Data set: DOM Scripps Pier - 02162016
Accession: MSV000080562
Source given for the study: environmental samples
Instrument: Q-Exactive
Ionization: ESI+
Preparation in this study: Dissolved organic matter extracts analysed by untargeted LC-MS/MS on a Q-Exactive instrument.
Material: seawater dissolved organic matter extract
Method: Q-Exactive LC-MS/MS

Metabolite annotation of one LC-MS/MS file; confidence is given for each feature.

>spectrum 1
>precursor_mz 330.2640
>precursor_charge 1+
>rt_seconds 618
81.070|6 (C6H9+),
83.086|3,
93.070|2,
95.086|8 (C7H11+),
107.086|3,
109.101|8 (C8H13+),
119.086|3,
121.101|7 (C9H13+),
123.117|3,
124.087|7,
130.050|5,
133.101|3,
135.117|5 (C10H15+),
147.117|4,
155.107|3,
161.132|4 (C12H17+),
165.114|9,
171.014|4,
207.124|12,
217.196|4,
239.201|3,
253.216|13 (C16H29O2+ (loss of C2H7NO2)),
263.200|7 (C17H27O2+ (loss of CH9NO2)),
277.215|5,
280.236|4,
281.211|100 (C17H29O3+ (loss of CH7NO)),
295.226|3,
312.326|3,
313.236|4
C18H36NO4+; most likely C18H32O4 as [M+NH4]+. No structure assigned.

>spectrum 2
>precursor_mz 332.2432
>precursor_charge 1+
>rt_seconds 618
81.070|4,
83.050|2,
91.054|73 (C7H7+),
93.070|2,
95.086|6 (C7H11+),
107.085|3,
109.101|3,
111.044|13 (C6H7O2+),
121.101|4,
135.081|2,
135.117|3,
163.148|3,
173.132|3,
177.164|4 (C13H21+),
187.148|4,
195.175|24 (C13H23O+),
205.159|4,
215.143|3,
223.169|11 (C14H23O2+),
233.154|3,
240.269|45,
251.164|30 (C15H23O3+ (loss of C2H11NO2)),
269.175|100 (C15H25O4+ (loss of C2H9NO)),
283.190|19 (C16H27O4+ (loss of CH7NO))
Ion formula C17H34NO5+; adduct and structure open.

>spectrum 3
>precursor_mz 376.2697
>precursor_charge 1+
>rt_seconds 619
81.070|15 (C6H9+),
83.049|13 (C5H7O+),
83.086|10 (C6H11+),
93.070|9 (C7H9+),
95.086|13 (C7H11+),
97.065|8 (C6H9O+),
97.101|8 (C7H13+),
101.060|51 (C5H9O2+),
107.086|11 (C8H11+),
109.101|10 (C8H13+),
111.044|100 (C6H7O2+),
115.076|10 (C6H11O2+),
119.086|6 (C9H11+),
121.101|13 (C9H13+),
123.117|6 (C9H15+),
125.096|6 (C8H13O+),
129.055|59 (C6H9O3+),
133.102|7 (C10H13+),
135.117|8 (C10H15+),
137.096|11 (C9H13O+),
143.070|25 (C7H11O3+),
147.065|26 (C6H11O4+),
161.081|28 (C7H13O4+),
163.148|45 (C12H19+),
181.159|43 (C12H21O+),
199.169|28 (C12H23O2+),
213.185|24 (C13H25O2+),
231.196|13 (C13H27O3+),
237.995|8,
299.164|3,
309.208|17,
313.215|7,
327.159|5,
327.219|17,
341.232|7 (C19H33O5+ (loss of H2O + NH3)),
359.244|8 (C19H35O6+ (loss of NH3))
C19H38NO6+; most likely C19H34O6 as [M+NH4]+. No structure assigned. Class: Fatty Acyls.

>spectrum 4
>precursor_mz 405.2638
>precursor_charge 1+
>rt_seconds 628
81.070|11 (C6H9+),
83.086|9 (C6H11+),
85.065|5 (C5H9O+),
91.054|10 (C7H7+),
93.070|9 (C7H9+),
95.086|15 (C7H11+),
97.101|5 (C7H13+),
105.070|4 (C8H9+),
107.086|12 (C8H11+),
109.102|27 (C8H13+),
115.076|5 (C6H11O2+),
119.086|11 (C9H11+),
121.101|13 (C9H13+),
123.081|5 (C8H11O+),
123.117|5 (C9H15+),
125.096|6 (C8H13O+),
127.112|29 (C8H15O+),
131.086|6 (C10H11+),
133.101|11 (C10H13+),
143.070|16 (C7H11O3+),
145.102|10 (C11H13+),
149.024|100 (C8H5O3+),
149.096|4 (C10H13O+),
159.117|5 (C12H15+),
163.112|9 (C11H15O+),
167.034|12 (C8H7O4+),
167.086|15 (C13H11+),
171.117|4 (C13H15+),
173.096|9 (C12H13O+),
177.091|4 (C11H13O2+),
203.107|5 (C13H15O2+),
207.118|5 (C16H15+),
313.180|5,
345.207|4 (C21H29O4+ (loss of C3H8O)),
387.255|5 (C24H35O4+ (loss of H2O)),
405.266|30 (C24H37O5+ precursor)
C24H37O5+; most likely C24H36O5 as [M+H]+. No structure assigned.

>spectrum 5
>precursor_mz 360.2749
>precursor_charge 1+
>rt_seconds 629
81.070|32 (C6H9+),
83.086|10 (C6H11+),
95.086|37 (C7H11+),
97.101|11 (C7H13+),
105.034|18 (C7H5O+),
107.085|9 (C8H11+),
109.101|32 (C8H13+),
119.086|9 (C9H11+),
121.101|23 (C9H13+),
123.117|16 (C9H15+),
125.096|12 (C8H13O+),
133.101|16 (C10H13+),
135.117|22 (C10H15+),
137.096|12 (C9H13O+),
137.133|9 (C10H17+),
139.076|11 (C8H11O2+),
139.112|11 (C9H15O+),
149.133|12 (C11H17+),
151.112|11 (C10H15O+),
153.091|39 (C9H13O2+),
159.117|8 (C12H15+),
163.076|56 (C10H11O2+),
203.128|12 (C10H19O4+),
215.180|50 (C16H23+),
233.190|48 (C16H25O+),
235.206|12 (C16H27O+),
243.174|12 (C17H23O+),
251.200|13 (C16H27O2+),
261.185|45 (C17H25O2+ (loss of C2H13NO3)),
265.216|100 (C17H29O2+ (loss of C2H9NO3)),
267.232|10 (C17H31O2+ (loss of C2H7NO3)),
279.195|78 (C17H27O3+ (loss of C2H11NO2)),
293.211|9 (C18H29O3+ (loss of CH9NO2)),
297.206|9 (C17H29O4+ (loss of C2H9NO)),
311.221|54 (C18H31O4+ (loss of CH7NO)),
329.232|11 (C18H33O5+ (loss of CH5N))
C19H38NO5+; most likely C19H34O5 as [M+NH4]+. No structure assigned.

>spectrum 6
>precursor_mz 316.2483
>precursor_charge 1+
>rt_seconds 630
79.054|2,
81.070|5 (C6H9+),
83.086|4 (C6H11+),
91.054|2,
93.070|6 (C7H9+),
95.086|5 (C7H11+),
97.101|4 (C7H13+),
107.086|6 (C8H11+),
109.101|4,
111.117|2,
119.086|4,
121.101|12 (C9H13+),
123.081|2,
123.117|3,
131.086|3,
133.101|6 (C10H13+),
135.117|6 (C10H15+),
137.096|3,
147.117|10 (C11H15+),
151.112|3,
165.128|3,
203.180|15 (C15H23+),
213.164|7 (C16H21+),
221.190|10 (C15H25O+ (loss of C2H9NO3)),
231.175|5 (C16H23O+ (loss of CH11NO3)),
249.185|39 (C16H25O2+ (loss of CH9NO2)),
267.195|8 (C16H27O3+ (loss of CH7NO)),
285.206|100 (C16H29O4+ (loss of CH5N)),
299.223|4
Ion formula C17H34NO4+; adduct and structure open.

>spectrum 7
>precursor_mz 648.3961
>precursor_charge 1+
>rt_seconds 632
79.054|6 (C6H7+),
81.070|8 (C6H9+),
83.086|12 (C6H11+),
91.054|2,
93.070|9 (C7H9+),
95.086|2,
97.065|3,
97.101|54 (C7H13+),
105.070|2,
107.086|27 (C8H11+),
109.101|6 (C8H13+),
111.081|3,
119.086|4,
121.065|2,
121.102|2,
125.096|90 (C8H13O+),
135.081|20 (C9H11O+),
143.108|3,
153.091|19 (C9H13O2+),
157.123|7 (C9H17O2+),
159.081|2,
171.102|16 (C9H15O3+),
185.119|3,
189.112|30 (C9H17O4+),
203.128|50 (C10H19O4+),
227.128|92 (C12H19O4+),
259.153|3,
335.165|2,
336.170|2,
397.223|19 (C21H33O7+),
411.238|8 (C22H35O7+),
429.249|100 (C22H37O8+),
443.264|59 (C23H39O8+),
447.349|7 (C28H47O4+),
599.340|7,
613.358|34 (C32H53O11+ (loss of H2O + NH3))
C32H58NO12+; most likely C32H54O12 as [M+NH4]+. No structure assigned.

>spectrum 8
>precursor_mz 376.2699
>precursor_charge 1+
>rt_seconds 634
79.055|4 (C6H7+),
81.070|6 (C6H9+),
83.086|31 (C6H11+),
93.070|7 (C7H9+),
95.086|6 (C7H11+),
97.065|4,
97.101|29 (C7H13+),
107.086|14 (C8H11+),
109.101|3,
111.081|32 (C7H11O+),
121.102|8 (C9H13+),
125.060|5 (C7H9O2+),
125.096|52 (C8H13O+),
129.091|5 (C7H13O2+),
135.081|14 (C9H11O+),
135.117|3,
139.076|21 (C8H11O2+),
139.112|8 (C9H15O+),
143.071|8 (C7H11O3+),
143.107|10 (C8H15O2+),
153.091|15 (C9H13O2+),
157.086|20 (C8H13O3+),
157.123|9 (C9H17O2+),
171.102|7 (C9H15O3+),
175.097|7 (C8H15O4+),
185.117|6 (C10H17O3+),
189.112|88 (C9H17O4+),
189.164|3,
203.128|100 (C10H19O4+),
207.175|3,
217.144|8 (C11H21O4+),
277.215|4 (C18H29O2+ (loss of CH9NO4)),
309.241|4,
335.218|3,
345.227|19 (C18H33O6+ (loss of CH5N)),
359.246|4
Ion formula C19H38NO6+; adduct and structure open.
